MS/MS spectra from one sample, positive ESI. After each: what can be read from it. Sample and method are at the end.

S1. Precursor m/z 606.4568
184.074, 100 (C5H15NO4P+)
104.107, 57 (C5H14NO+)
86.096, 34 (C5H12N+)
588.439, 32 (C32H63NO6P+)
69.071, 27 (C5H9+)
285.130, 20
183.118, 10
96.923, 9
340.182, 8
514.389, 7 (C25H57NO7P+)
Assignment: LPC 24:1, C32H64NO7P, [M+H]+; lysophosphatidylcholine by its class-specific fragments. RT = 5.3 min

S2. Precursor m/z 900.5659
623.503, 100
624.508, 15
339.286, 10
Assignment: [M+NH4]+ of PI 38:6, C47H79O13P (rule-based lipid annotation). RT = 5.5 min

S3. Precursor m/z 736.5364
736.528, 100 (precursor)
184.073, 47 (C5H15NO4P+)
647.852, 13
595.477, 11
86.094, 9
719.485, 8
313.243, 8
266.197, 3
257.117, 3 (C16H17O3+)
Assignment: [M+H]+ of PC O-34:6, C42H74NO7P (rule-based lipid annotation). RT = 5.7 min

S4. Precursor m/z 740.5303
740.524, 100 (precursor)
184.073, 44 (C5H15NO4P+)
240.238, 21
569.543, 12
315.337, 6
623.503, 4
561.344, 4
558.350, 4
467.160, 2
Assignment: Ion formula probably C41H75NO8P+. RT = 5.7 min

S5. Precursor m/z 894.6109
184.073, 100 (C5H15NO4P+)
894.601, 32 (precursor)
399.289, 11
812.516, 9 (C47H75NO8P+)
635.499, 8
124.997, 7
841.479, 7
153.053, 5
337.306, 5
60.082, 5
147.116, 4 (C11H15+)
826.521, 4
827.532, 3
802.524, 2
Assignment: Level 4: C53H85NO8P+. RT = 5.8 min

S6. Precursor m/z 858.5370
207.998, 100 (C3H8NNaO6P+)
858.527, 99 (precursor)
184.074, 53
673.516, 36
674.521, 13
771.491, 11
651.534, 7
161.993, 5 (C2H6NNaO4P+)
717.477, 5
128.059, 4
209.000, 4
574.259, 4
61.086, 3
185.076, 3
Assignment: C46H78NNaO10P+; most likely C46H78NO10P as [M+Na]+. No structure assigned. Class: Glycerophospholipids. RT = 5.9 min

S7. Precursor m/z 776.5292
776.521, 100 (precursor)
717.448, 27 (C39H67NaO8P+)
184.073, 26
593.451, 20
146.982, 14 (C2H5NaO4P+)
718.449, 10
313.275, 8
86.096, 7 (C5H12N+)
594.461, 6
355.067, 5
69.069, 4
149.133, 4 (C11H17+)
604.534, 4
572.467, 3
Assignment: Composition C42H76NNaO8P+; not identified further. Class: Glycerophospholipids. RT = 5.9 min

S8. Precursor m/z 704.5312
704.523, 100 (precursor)
184.073, 50 (C5H15NO4P+)
503.301, 2
494.320, 2
282.274, 1
575.503, 1
673.531, 1
268.260, 1
Assignment: PC 30:1, C38H74NO8P, [M+H]+; phosphatidylcholine by its class-specific fragments. RT = 5.9 min

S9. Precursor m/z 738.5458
184.073, 100 (C5H15NO4P+)
597.490, 44 (C39H65O4+)
738.549, 17 (precursor)
81.070, 8 (C6H9+)
598.492, 8
385.273, 6
156.010, 6
623.506, 6 (C41H67O4+)
185.075, 4
256.233, 3
147.117, 3
476.282, 2
98.103, 2
Assignment: Lipid: PC O-34:5 (C42H76NO7P, [M+H]+). Only the total of carbons and double bonds is known. RT = 5.9 min

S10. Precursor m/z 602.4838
305.211, 100 (C19H29O3+)
335.254, 95
337.275, 92 (C21H37O3+)
109.099, 76
121.099, 64
585.449, 62 (C37H61O5+)
567.436, 62 (C37H59O4+)
285.221, 37 (C20H29O+)
333.244, 34
307.225, 31 (C19H31O3+)
313.272, 24 (C19H37O3+)
111.082, 20
261.224, 17
147.117, 15 (C11H15+)
Assignment: Lipid: DG 34:6 (C37H60O5, [M+NH4]+). RT = 6.0 min

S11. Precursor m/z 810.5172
669.484, 100 (C43H66NaO4+)
767.459, 61 (C43H69NaO8P+)
184.073, 57
164.006, 50
625.517, 35
120.966, 32
185.075, 19
79.052, 15
670.483, 13
505.229, 11 (C25H39NaO7P+)
382.365, 9 (C24H48NO2+)
341.124, 8
771.477, 8
146.979, 7
Assignment: C45H74NNaO8P+; most likely C45H74NO8P as [M+Na]+. No structure assigned. Class: Glycerophospholipids. RT = 6.0 min

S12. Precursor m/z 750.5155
609.486, 100
81.067, 18
299.262, 15 (C21H33N+•)
610.501, 11
121.099, 9
293.227, 8 (C22H29+)
141.071, 6
354.281, 6
422.266, 6 (C20H41NO6P+)
353.272, 5
325.267, 4
311.234, 4
133.092, 4
326.276, 3
Assignment: Level 3: PE 37:6 | C42H72NO8P | [M+H]+. RT = 6.1 min

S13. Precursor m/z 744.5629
744.553, 100 (precursor)
184.074, 34 (C5H15NO4P+)
124.999, 2 (C2H6O4P+)
86.097, 2 (C5H12N+)
99.045, 1
Assignment: C41H79NO8P+; most likely C41H78NO8P as [M+H]+. No structure assigned. Class: Glycerophospholipids. RT = 6.1 min

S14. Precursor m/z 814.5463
673.517, 100 (C45H69O4+)
674.523, 35
175.148, 18 (C13H19+)
184.072, 16
159.116, 16 (C12H15+)
93.067, 11
629.540, 9
814.549, 8
674.118, 6
756.546, 5
385.266, 5
293.226, 5 (C22H29+)
600.511, 5
755.501, 3
Assignment: Lipid: PE 42:9 (C47H76NO8P, [M+H]+). Sum composition; the individual chains are not resolved. RT = 6.1 min

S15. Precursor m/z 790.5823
790.576, 100 (precursor)
184.074, 35 (C5H15NO4P+)
649.519, 7
650.529, 6 (C39H73NO4P+)
499.284, 5 (C26H44O7P+)
185.076, 4
648.511, 3 (C39H71NO4P+)
365.303, 3 (C23H41O3+)
605.552, 3
754.539, 2
606.553, 2
550.026, 2
125.002, 2
Assignment: Level 3: PC O-38:7 | C46H80NO7P | [M+H]+. RT = 6.2 min

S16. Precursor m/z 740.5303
599.504, 100 (C39H67O4+)
184.073, 47 (C5H15NO4P+)
313.274, 19 (C19H37O3+)
600.510, 16
203.179, 7 (C15H23+)
185.076, 6
269.230, 6
175.150, 4
131.086, 3
361.272, 2
330.276, 2
Assignment: Composition C41H75NO8P+; not identified further. Class: Glycerophospholipids. RT = 6.3 min

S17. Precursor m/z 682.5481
337.274, 100 (C21H37O3+)
81.071, 50 (C6H9+)
385.271, 20 (C25H37O3+)
311.235, 19 (C22H31O+)
333.274, 18
224.151, 18
133.100, 17
93.069, 14 (C7H9+)
91.052, 13
215.176, 9
176.153, 9
105.071, 8 (C8H9+)
96.092, 8
223.149, 8 (C17H19+)
Assignment: C43H72NO5+; most likely C43H68O5 as [M+NH4]+. No structure assigned. Class: Glycerolipids. RT = 6.4 min

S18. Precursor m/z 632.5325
335.258, 100 (C21H35O3+)
337.273, 81 (C21H37O3+)
175.148, 41 (C13H19+)
597.488, 41 (C39H65O4+)
339.290, 31 (C21H39O3+)
161.134, 27
107.083, 24
615.495, 24 (C39H67O5+)
173.128, 21
338.276, 19
311.258, 19 (C19H35O3+)
331.298, 17 (C23H39O+)
119.083, 15
167.142, 14 (C11H19O+)
Assignment: Head-group and chain ions give diacylglycerol: DG 18:2_18:3, C39H66O5, [M+NH4]+. RT = 6.5 min

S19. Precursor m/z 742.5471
601.522, 100 (C39H69O4+)
602.519, 16
184.075, 11 (C12H10NO+)
62.060, 8 (C2H8NO+)
614.264, 2
Assignment: Composition C41H77NO8P+; not identified further. RT = 6.5 min

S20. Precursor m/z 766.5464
625.519, 100 (C41H69O4+)
626.526, 23 (C37H73NO4P+)
341.306, 22 (C21H41O3+)
137.134, 9
164.006, 8
71.085, 6 (C5H11+)
328.264, 5 (C22H34NO+)
143.085, 4 (C11H11+)
184.072, 4
285.219, 3
285.276, 3
167.109, 3
387.289, 2
Assignment: [M+H]+ of PE 38:5, C43H76NO8P (rule-based lipid annotation). RT = 6.5 min

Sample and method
MS platform: 6560 Q-TOF LC/MS
Study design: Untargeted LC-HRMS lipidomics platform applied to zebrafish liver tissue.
Preparation in this study: Lipid extraction of zebrafish liver; LC-MS/MS on an Agilent 6560 ion mobility Q-TOF, MS2 acquisition of pooled QC samples.
Sample metadata: run type: pooled QC
Data set: Lipidomics of zebrafish liver tissues
Tags: lipidomics
